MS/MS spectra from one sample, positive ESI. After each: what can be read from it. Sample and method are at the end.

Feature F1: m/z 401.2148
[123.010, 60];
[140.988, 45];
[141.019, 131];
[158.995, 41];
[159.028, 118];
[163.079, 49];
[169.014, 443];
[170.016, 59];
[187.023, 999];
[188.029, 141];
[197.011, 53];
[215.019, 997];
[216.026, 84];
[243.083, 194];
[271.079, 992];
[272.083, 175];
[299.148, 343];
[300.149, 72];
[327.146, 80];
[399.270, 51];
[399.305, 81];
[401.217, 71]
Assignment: C20H33O8+; most likely C20H32O8 as [M+H]+. No structure assigned. Class: Carboxylic acids and derivatives. (p = 0.98). Retention 376 s.
Peaks: 141.019 C6H5O4+; 159.028 C6H7O5+; 169.014 C7H5O5+; 187.023 C7H7O6+; 215.019 C8H7O7+; 271.079 C12H15O7+; 299.148 C15H23O6+; 327.146 C16H23O7+ (C4H10O lost); 401.217 precursor

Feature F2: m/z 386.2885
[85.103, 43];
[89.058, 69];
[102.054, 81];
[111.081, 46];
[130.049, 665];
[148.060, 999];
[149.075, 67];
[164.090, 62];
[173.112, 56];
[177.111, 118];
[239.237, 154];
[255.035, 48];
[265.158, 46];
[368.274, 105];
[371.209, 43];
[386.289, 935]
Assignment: C21H40NO5+; most likely C21H39NO5 as [M+H]+. No structure assigned. Class: Carboxylic acids and derivatives. (p = 0.99). Retention 386 s.
Chance of each structure for C21H39NO5 [M+H]+: N-Palmitoyl glutamic acid, CCCCCCCCCCCCCCCC(=O)NC(CCC(=O)O)C(=O)O: 15%; 4-amino-5-hexadecanoyloxy-5-oxopentanoic acid, CCCCCCCCCCCCCCCC(=O)OC(=O)C(N)CCC(=O)O: 3%; other: 82%
Peaks: 85.103 C6H13+; 102.054 C4H8NO2+; 111.081 C7H11O+; 130.049 C5H8NO3+; 148.060 C5H10NO4+; 164.090 C6H14NO4+; 239.237 C16H31O+; 386.289 precursor

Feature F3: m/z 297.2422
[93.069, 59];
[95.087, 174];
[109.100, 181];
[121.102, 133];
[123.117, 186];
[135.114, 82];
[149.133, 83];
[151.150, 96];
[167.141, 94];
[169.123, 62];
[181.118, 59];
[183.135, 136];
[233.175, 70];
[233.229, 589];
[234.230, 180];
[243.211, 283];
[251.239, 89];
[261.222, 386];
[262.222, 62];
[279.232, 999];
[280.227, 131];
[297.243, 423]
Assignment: Ion formula C18H33O3+; adduct and structure open. (p = 1.00). Retention 390 s.
Peaks: 93.069 C7H9+; 95.087 C7H11+; 109.100 C8H13+; 121.102 C9H13+; 123.117 C9H15+; 149.133 C11H17+; 151.150 C11H19+; 167.141 C11H19O+; 169.123 C10H17O2+; 233.229 C17H29+ (CH2O2 + H2O lost); 243.211 C18H27+ (3 H2O lost); 251.239 C17H31O+ (CH2O2 lost); 261.222 C18H29O+ (2 H2O lost); 279.232 C18H31O2+ (H2O lost); 297.243 precursor

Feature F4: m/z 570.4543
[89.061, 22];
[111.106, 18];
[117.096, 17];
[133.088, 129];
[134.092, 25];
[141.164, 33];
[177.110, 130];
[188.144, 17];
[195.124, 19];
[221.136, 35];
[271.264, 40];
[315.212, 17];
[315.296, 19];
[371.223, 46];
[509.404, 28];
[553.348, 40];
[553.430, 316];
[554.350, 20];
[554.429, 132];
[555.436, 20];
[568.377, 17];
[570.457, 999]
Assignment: Ion formula C29H64NO9+; adduct and structure open. Class: Organooxygen compounds. (p = 0.97). Retention 397 s.
Peaks: 89.061 C4H9O2+; 141.164 C10H21+; 177.110 C8H17O4+; 188.144 C13H18N+; 195.124 C8H19O5+; 221.136 C10H21O5+; 271.264 C17H35O2+; 371.223 C16H35O9+; 509.404 C27H57O8+ (C2H7NO lost); 553.430 C29H61O9+ (NH3 lost); 554.429 C28H60NO9+ (CH4 lost); 570.457 precursor

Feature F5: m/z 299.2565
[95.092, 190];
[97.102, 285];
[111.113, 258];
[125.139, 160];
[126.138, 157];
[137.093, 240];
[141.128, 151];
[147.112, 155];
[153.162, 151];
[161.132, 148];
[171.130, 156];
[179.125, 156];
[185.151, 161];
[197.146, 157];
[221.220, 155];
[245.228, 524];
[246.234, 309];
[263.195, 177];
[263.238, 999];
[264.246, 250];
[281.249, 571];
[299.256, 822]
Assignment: Ion formula C18H35O3+; adduct and structure open. (p = 0.95). Retention 403 s.
Peaks: 97.102 C7H13+; 141.128 C9H17O+; 161.132 C12H17+; 245.228 C18H29+ (3 H2O lost); 263.238 C18H31O+ (2 H2O lost); 281.249 C18H33O2+ (H2O lost); 299.256 precursor

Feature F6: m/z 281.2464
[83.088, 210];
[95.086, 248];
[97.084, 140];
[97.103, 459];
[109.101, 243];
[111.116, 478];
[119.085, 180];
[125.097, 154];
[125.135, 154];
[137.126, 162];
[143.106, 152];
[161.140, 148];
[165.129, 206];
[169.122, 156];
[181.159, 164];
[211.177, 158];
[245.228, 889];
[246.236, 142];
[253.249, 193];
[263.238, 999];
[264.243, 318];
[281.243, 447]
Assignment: Ion formula C18H33O2+; adduct and structure open. (p = 1.00). Retention 404 s.
Peaks: 95.086 C7H11+; 97.103 C7H13+; 109.101 C8H13+; 111.116 C8H15+; 119.085 C9H11+; 125.097 C8H13O+; 143.106 C8H15O2+; 165.129 C11H17O+; 169.122 C10H17O2+; 181.159 C12H21O+; 245.228 C18H29+ (2 H2O lost); 263.238 C18H31O+ (H2O lost)

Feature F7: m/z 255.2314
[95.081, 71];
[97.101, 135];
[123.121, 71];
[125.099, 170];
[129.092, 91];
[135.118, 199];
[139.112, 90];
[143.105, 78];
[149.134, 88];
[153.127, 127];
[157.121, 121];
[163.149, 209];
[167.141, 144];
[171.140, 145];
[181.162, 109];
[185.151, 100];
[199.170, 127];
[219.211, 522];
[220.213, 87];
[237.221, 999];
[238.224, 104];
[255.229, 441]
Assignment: Ion formula C16H31O2+; adduct and structure open. (p = 1.00). Retention 427 s.
Peaks: 97.101 C7H13+; 129.092 C7H13O2+; 135.118 C10H15+; 139.112 C9H15O+; 143.105 C8H15O2+; 153.127 C10H17O+; 157.121 C9H17O2+ (C7H14 lost); 185.151 C11H21O2+ (C5H10 lost); 199.170 C12H23O2+ (C4H8 lost); 219.211 C16H27+ (2 H2O lost); 237.221 C16H29O+ (H2O lost); 255.229 precursor

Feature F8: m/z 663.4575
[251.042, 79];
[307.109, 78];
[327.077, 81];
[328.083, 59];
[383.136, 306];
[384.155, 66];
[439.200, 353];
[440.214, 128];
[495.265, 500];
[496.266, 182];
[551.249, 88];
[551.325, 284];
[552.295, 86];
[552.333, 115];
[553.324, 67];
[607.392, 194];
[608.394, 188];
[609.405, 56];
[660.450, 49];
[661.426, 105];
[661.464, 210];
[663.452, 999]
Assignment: Ion formula probably C42H64O4P+. Class: Organic phosphoric acids and derivatives. (p = 0.84). Retention 521 s.
Chance of each structure for C42H63O4P [M+H]+: Tris(2,4-di-tert-butylphenyl)phosphate, CC(C)(C)c1ccc(OP(=O)(Oc2ccc(C(C)(C)C)cc2C(C)(C)C)Oc2ccc(C(C)(C)C)cc2C(C)(C)C)c(C(C)(C)C)c1: 31%; other: 69%
Peaks: 383.136 C22H24O4P+; 439.200 C26H32O4P+; 495.265 C30H40O4P+; 551.325 C34H48O4P+; 607.392 C38H56O4P+ (C4H8 lost); 609.405 C38H58O4P+ (C4H6 lost); 663.452 precursor

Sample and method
Source given for the study: environmental samples
Mass spectrometer: maXis
Study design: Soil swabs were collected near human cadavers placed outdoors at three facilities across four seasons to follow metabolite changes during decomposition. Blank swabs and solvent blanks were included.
Sample: method: reverse phase C18, positive ESI, maXis II; treatment: cadaver decomposition; setting: temperate forest facility; material: soil swab near human cadaver
Study: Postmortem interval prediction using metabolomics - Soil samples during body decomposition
